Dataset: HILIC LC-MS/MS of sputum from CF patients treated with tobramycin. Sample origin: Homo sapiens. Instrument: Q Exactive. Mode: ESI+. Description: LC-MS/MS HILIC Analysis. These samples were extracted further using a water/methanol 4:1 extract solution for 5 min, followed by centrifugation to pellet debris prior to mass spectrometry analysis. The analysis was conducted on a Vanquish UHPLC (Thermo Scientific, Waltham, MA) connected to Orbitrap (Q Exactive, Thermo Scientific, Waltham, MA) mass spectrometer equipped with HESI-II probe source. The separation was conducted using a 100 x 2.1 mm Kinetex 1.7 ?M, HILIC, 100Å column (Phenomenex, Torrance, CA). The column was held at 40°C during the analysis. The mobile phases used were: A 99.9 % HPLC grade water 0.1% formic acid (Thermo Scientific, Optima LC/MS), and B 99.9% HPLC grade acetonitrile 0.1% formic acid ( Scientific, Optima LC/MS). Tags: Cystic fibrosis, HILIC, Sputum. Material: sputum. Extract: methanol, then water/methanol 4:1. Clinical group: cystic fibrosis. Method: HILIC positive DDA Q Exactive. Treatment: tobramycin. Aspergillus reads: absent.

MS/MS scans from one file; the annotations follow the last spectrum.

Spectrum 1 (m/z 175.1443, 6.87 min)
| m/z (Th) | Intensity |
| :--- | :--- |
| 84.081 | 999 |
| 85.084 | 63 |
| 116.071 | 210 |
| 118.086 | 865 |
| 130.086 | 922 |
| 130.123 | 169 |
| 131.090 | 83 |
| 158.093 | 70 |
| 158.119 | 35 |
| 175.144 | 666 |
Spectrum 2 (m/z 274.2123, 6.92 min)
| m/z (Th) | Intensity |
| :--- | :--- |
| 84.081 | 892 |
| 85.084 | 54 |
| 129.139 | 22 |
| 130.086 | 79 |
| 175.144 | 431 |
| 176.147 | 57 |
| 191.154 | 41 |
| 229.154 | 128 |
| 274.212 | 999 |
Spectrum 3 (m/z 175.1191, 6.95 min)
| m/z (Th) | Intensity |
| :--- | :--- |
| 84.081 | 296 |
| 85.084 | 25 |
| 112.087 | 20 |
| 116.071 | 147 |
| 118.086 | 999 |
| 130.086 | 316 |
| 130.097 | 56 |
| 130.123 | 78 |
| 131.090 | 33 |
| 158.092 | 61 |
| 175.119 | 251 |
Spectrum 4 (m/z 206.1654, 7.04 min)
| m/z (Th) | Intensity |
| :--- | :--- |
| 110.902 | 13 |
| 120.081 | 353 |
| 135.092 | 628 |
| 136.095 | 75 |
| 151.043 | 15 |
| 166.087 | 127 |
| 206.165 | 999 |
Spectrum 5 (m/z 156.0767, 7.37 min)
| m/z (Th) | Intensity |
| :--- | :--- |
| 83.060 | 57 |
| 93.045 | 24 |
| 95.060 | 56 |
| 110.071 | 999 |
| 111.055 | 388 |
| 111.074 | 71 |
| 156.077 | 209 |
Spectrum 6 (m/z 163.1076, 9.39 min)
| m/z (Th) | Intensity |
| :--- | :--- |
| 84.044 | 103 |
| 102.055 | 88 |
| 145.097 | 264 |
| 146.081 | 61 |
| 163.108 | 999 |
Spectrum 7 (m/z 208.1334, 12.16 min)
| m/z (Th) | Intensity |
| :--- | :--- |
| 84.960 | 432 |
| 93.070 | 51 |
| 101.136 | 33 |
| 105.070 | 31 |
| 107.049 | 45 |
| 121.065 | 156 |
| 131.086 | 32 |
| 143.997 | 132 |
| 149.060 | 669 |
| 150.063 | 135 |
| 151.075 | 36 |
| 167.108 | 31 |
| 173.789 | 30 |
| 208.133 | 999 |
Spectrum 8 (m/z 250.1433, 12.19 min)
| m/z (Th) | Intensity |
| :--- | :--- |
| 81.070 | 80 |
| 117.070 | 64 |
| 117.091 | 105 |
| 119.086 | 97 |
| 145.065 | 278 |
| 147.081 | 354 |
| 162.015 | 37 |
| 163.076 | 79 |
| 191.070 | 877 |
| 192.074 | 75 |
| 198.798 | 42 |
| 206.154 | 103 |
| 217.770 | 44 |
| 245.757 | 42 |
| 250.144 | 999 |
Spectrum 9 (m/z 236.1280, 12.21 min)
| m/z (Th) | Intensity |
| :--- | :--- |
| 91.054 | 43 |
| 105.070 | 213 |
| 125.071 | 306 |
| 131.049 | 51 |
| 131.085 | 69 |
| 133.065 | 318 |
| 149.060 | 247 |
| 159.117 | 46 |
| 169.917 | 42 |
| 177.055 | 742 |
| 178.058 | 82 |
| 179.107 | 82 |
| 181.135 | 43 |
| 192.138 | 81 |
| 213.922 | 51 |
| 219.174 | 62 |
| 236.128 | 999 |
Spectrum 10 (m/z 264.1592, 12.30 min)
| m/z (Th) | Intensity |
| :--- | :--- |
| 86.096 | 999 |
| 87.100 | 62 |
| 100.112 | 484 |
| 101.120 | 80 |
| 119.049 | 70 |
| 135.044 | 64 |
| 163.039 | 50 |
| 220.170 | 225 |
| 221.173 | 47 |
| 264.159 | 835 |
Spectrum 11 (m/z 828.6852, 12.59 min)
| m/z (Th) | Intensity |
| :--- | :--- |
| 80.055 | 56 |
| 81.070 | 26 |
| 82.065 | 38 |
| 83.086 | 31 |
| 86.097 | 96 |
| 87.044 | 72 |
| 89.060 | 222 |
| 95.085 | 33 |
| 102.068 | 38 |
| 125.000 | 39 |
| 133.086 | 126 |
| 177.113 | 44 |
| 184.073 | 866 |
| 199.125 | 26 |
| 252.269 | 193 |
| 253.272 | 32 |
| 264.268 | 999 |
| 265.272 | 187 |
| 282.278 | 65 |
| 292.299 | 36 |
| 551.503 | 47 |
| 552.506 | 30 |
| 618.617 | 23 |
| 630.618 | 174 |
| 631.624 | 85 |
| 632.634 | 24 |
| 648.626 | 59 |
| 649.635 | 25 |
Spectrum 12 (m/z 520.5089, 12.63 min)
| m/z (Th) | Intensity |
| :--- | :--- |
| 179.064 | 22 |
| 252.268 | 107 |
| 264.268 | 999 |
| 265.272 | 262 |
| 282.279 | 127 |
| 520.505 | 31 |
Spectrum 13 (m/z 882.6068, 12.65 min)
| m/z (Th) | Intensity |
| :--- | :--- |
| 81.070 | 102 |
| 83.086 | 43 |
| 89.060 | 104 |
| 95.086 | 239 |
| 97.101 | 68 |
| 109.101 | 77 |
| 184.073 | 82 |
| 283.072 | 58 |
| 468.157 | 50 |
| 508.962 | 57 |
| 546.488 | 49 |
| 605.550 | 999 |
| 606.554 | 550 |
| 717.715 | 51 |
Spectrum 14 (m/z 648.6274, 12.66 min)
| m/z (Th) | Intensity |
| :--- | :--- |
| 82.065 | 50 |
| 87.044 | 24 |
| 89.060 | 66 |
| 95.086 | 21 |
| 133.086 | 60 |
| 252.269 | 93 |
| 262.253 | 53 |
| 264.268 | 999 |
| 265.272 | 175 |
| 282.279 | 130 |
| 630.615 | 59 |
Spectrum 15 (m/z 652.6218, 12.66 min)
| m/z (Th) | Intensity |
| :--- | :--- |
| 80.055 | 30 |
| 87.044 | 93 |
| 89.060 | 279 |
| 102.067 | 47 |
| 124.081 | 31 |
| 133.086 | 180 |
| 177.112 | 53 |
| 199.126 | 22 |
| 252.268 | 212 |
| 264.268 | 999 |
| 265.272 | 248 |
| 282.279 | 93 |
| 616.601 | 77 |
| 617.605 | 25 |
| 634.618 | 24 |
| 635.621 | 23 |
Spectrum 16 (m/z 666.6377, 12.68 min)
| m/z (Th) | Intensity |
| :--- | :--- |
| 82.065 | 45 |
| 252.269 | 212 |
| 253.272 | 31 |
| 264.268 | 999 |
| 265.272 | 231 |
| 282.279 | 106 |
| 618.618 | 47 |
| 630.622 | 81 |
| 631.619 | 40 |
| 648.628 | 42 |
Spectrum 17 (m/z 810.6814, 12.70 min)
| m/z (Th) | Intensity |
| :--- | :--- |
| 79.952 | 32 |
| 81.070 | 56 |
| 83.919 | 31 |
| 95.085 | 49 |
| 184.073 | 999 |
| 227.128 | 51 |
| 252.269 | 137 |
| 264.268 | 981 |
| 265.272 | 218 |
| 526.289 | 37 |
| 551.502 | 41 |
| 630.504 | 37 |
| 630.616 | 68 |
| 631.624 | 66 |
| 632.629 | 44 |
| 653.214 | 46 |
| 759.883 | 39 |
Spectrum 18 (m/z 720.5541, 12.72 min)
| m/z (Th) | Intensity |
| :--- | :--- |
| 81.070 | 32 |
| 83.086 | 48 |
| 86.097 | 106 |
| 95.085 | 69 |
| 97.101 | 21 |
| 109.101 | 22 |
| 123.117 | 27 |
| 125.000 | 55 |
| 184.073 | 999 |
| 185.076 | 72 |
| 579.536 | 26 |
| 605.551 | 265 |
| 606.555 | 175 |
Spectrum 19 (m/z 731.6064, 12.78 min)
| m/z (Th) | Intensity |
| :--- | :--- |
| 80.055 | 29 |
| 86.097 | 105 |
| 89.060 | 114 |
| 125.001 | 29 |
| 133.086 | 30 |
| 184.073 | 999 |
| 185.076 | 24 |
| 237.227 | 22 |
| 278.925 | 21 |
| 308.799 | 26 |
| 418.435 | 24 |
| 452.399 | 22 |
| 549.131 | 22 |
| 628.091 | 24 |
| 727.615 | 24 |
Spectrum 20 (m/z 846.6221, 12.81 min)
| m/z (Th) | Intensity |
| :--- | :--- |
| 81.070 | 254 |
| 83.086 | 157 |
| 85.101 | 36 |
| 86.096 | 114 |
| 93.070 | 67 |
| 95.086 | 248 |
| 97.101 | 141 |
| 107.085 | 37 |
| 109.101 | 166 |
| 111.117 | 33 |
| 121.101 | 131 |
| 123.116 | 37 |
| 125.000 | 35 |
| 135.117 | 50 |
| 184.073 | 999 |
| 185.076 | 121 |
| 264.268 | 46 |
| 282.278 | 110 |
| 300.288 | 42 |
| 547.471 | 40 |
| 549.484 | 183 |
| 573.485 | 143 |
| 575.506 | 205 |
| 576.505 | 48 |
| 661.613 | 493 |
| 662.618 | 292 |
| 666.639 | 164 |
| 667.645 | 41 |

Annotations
1 (175.1443): Composition C8H19N2O2+; not identified further. Confidence 1.00.
Peaks: m/z 84.081 C5H10N+ loss of C3H9NO2; m/z 116.071 C5H10NO2+ loss of C3H9N; m/z 118.086 C5H12NO2+ loss of C3H7N; m/z 130.086 C6H12NO2+ loss of C2H7N; m/z 130.123 C7H16NO+ loss of CH3NO; m/z 175.144 C8H19N2O2+ (precursor)
2 (274.2123): Ion C13H28N3O3+, likely [M+H]+ of C13H27N3O3; structure open.
Ranked candidates for C13H27N3O3 [M+H]+: CC(C)C(NC(=O)C(N)CCCCN(C)C)C(=O)O (in silico): 0.20; none of these: 0.80
Peaks: m/z 84.081 C5H10N+; m/z 130.086 C6H12NO2+; m/z 175.144 C8H19N2O2+ loss of C5H9NO; m/z 191.154 C12H19N2+ loss of CH9NO3; m/z 229.154 C11H21N2O3+ loss of C2H7N; m/z 274.212 C13H28N3O3+ (precursor)
3 (175.1191): Composition C6H15N4O2+; not identified further. Possibly formed in the source.
Peaks: m/z 84.081 C5H10N+ loss of CH5N3O2; m/z 116.071 C5H10NO2+ loss of CH5N3; m/z 118.086 C5H12NO2+ loss of CH3N3; m/z 130.097 C5H12N3O+ loss of CH3NO; m/z 158.092 C6H12N3O2+ loss of NH3; m/z 175.119 C6H15N4O2+ (precursor)
4 (206.1654): Composition C12H20N3+; not identified further. Confidence 0.96.
Peaks: m/z 120.081 C8H10N+ loss of C4H10N2; m/z 135.092 C8H11N2+ loss of C4H9N; m/z 206.165 C12H20N3+ (precursor)
5 (156.0767): Formula C6H9N3O2, ion [M+H]+. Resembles histidine (NC(Cc1cnc[nH]1)C(=O)O) but not peak for peak; possibly an isomer.
Peaks: m/z 83.060 C4H7N2+ loss of C2H3NO2; m/z 93.045 C5H5N2+ loss of CH5NO2; m/z 95.060 C5H7N2+ loss of CH3NO2; m/z 110.071 C5H8N3+ loss of CH2O2; m/z 156.077 C6H10N3O2+ (precursor)
6 (163.1076): Ion C6H15N2O3+, likely [M+H]+ of C6H14N2O3; structure open.
Ranked candidates for C6H14N2O3 [M+H]+: NCCOC(=O)CC(O)CN (in silico): 0.16; 4-(2-aminoethylamino)-3-hydroxybutanoic acid, NCCNCC(O)CC(=O)O: 0.05; none of these: 0.79
Peaks: m/z 84.044 C4H6NO+ loss of C2H9NO2; m/z 102.055 C4H8NO2+ loss of C2H7NO; m/z 145.097 C6H13N2O2+ loss of H2O; m/z 146.081 C6H12NO3+ loss of NH3; m/z 163.108 C6H15N2O3+ (precursor)
7 (208.1334): Composition C12H18NO2+; not identified further.
Ranked candidates for C12H17NO2 [M]+: Phenylalanine betaine, C[N+](C)(C)C(Cc1ccccc1)C(=O)[O-]: 0.12; none of these: 0.88
Peaks: m/z 93.070 C7H9+; m/z 105.070 C8H9+; m/z 107.049 C7H7O+; m/z 121.065 C8H9O+ loss of C4H9NO; m/z 131.086 C10H11+ loss of C2H7NO2; m/z 149.060 C9H9O2+ loss of C3H9N; m/z 151.075 C9H11O2+ loss of C3H7N; m/z 167.108 C10H15O2+ loss of C2H3N; m/z 208.133 C12H18NO2+ (precursor)
8 (250.1433): Composition C14H20NO3+; not identified further. Confidence 0.99.
Peaks: m/z 81.070 C6H9+; m/z 117.070 C9H9+; m/z 117.091 C6H13O2+; m/z 119.086 C9H11+; m/z 145.065 C10H9O+; m/z 147.081 C10H11O+; m/z 163.076 C10H11O2+ loss of C4H9NO; m/z 191.070 C11H11O3+ loss of C3H9N; m/z 206.154 C13H20NO+ loss of CO2; m/z 250.144 C14H20NO3+ (precursor)
9 (236.1280): Composition C13H18NO3+; not identified further.
Peaks: m/z 91.054 C7H7+; m/z 105.070 C8H9+; m/z 131.049 C9H7O+; m/z 131.085 C10H11+; m/z 133.065 C9H9O+; m/z 149.060 C9H9O2+ loss of C4H9NO; m/z 159.117 C12H15+ loss of CH3NO3; m/z 177.055 C10H9O3+ loss of C3H9N; m/z 179.107 C11H15O2+ loss of C2H3NO; m/z 192.138 C12H18NO+ loss of CO2; m/z 236.128 C13H18NO3+ (precursor)
10 (264.1592): Tentative composition C15H22NO3+. Confidence 0.60.
Peaks: m/z 86.096 C5H12N+; m/z 100.112 C6H14N+; m/z 119.049 C8H7O+; m/z 135.044 C8H7O2+; m/z 163.039 C9H7O3+; m/z 220.170 C14H22NO+ loss of CO2; m/z 264.159 C15H22NO3+ (precursor)
11 (828.6852): ether phosphatidylcholine; PC O-40:2; C48H94NO7P; [M+H]+.
Peaks: m/z 86.097 C5H12N+; m/z 87.044 C4H7O2+; m/z 184.073 C5H15NO4P+; m/z 252.269 C17H34N+; m/z 264.268 C18H34N+; m/z 282.278 C18H36NO+; m/z 551.503 C35H67O4+; m/z 630.618 C42H80NO2+
12 (520.5089): Level 3: Cer 18:1;O2/16:0 | C34H67NO3 | [M+H-H2O]+.
Peaks: m/z 252.268 C17H34N+; m/z 264.268 C18H34N+; m/z 282.279 C18H36NO+; m/z 520.505 C34H66NO2+ (precursor)
13 (882.6068): phosphatidylinositol; PI 36:1; C45H85O13P; [M+NH4]+.
Peaks: m/z 81.070 C6H9+; m/z 83.086 C6H11+; m/z 95.086 C7H11+; m/z 97.101 C7H13+; m/z 109.101 C8H13+; m/z 546.488 C35H64NO3+; m/z 605.550 C39H73O4+
14 (648.6274): Cer 18:1;O2/24:1, C42H81NO3, [M+H]+; ceramide by its class-specific fragments.
Peaks: m/z 82.065 C5H8N+; m/z 252.269 C17H34N+; m/z 262.253 C18H32N+; m/z 264.268 C18H34N+; m/z 282.279 C18H36NO+
15 (652.6218): Ion C41H82NO4+, likely [M+H]+ of C41H81NO4; structure open. Class: Sphingolipids. Confidence 0.93.
Peaks: m/z 87.044 C4H7O2+; m/z 252.268 C17H34N+; m/z 264.268 C18H34N+; m/z 282.279 C18H36NO+; m/z 616.601 C41H78NO2+ loss of 2 H2O
16 (666.6377): Level 3: C42H83NO4 | [M+H]+ | Cer 42:1;O3 or isomer.
Peaks: m/z 252.269 C17H34N+; m/z 264.268 C18H34N+; m/z 282.279 C18H36NO+; m/z 618.618 C41H80NO2+ loss of CH4O2; m/z 648.628 C42H82NO3+ loss of H2O
17 (810.6814): Head-group and chain ions give hexosylceramide: HexCer 18:1;O2/24:1, C48H91NO8, [M+H]+.
Peaks: m/z 81.070 C6H9+; m/z 95.085 C7H11+; m/z 227.128 C12H19O4+; m/z 252.269 C17H34N+; m/z 264.268 C18H34N+; m/z 551.502 C35H67O4+; m/z 630.616 C42H80NO2+
18 (720.5541): [M+H]+ of PC 31:0, C39H78NO8P (rule-based lipid annotation).
Peaks: m/z 83.086 C6H11+; m/z 86.097 C5H12N+; m/z 95.085 C7H11+; m/z 125.000 C2H6O4P+; m/z 184.073 C5H15NO4P+
19 (731.6064): Level 3: SM 36:1;O2 | C41H83N2O6P | [M+H]+.
Peaks: m/z 86.097 C5H12N+; m/z 184.073 C5H15NO4P+
20 (846.6221): Level 3: PS 40:1 | C46H88NO10P | [M+H]+.
Peaks: m/z 81.070 C6H9+; m/z 83.086 C6H11+; m/z 93.070 C7H9+; m/z 95.086 C7H11+; m/z 97.101 C7H13+; m/z 109.101 C8H13+; m/z 121.101 C9H13+; m/z 135.117 C10H15+; m/z 264.268 C18H34N+; m/z 282.278 C18H36NO+; m/z 547.471 C35H63O4+; m/z 661.613 C43H81O4+; m/z 666.639 C42H84NO4+
